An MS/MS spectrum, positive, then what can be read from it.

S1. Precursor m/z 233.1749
(81.070,809) C6H9+, (93.070,326) C7H9+, (94.073,190), (97.065,478) C6H9O+, (99.081,538) C6H11O+, (115.075,999) C6H11O2+, (117.091,205) C6H13O2+, (134.105,285), (145.101,195) C11H13+ (loss of CH12O4), (152.115,260), (157.122,906) C9H17O2+ (loss of C3H8O2), (166.131,462), (173.096,239), (215.107,404)
Interpretation: Composition C12H25O4+; not identified further. Estimated probability 0.97. Retention 6.4 min.

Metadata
Source given for the study: environmental samples
Mass spectrometer: Q Exactive
Study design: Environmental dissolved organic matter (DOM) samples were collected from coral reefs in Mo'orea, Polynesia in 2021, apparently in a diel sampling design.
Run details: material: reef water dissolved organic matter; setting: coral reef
Title: Moorea2021 Diel PearlJam Recharge
MassIVE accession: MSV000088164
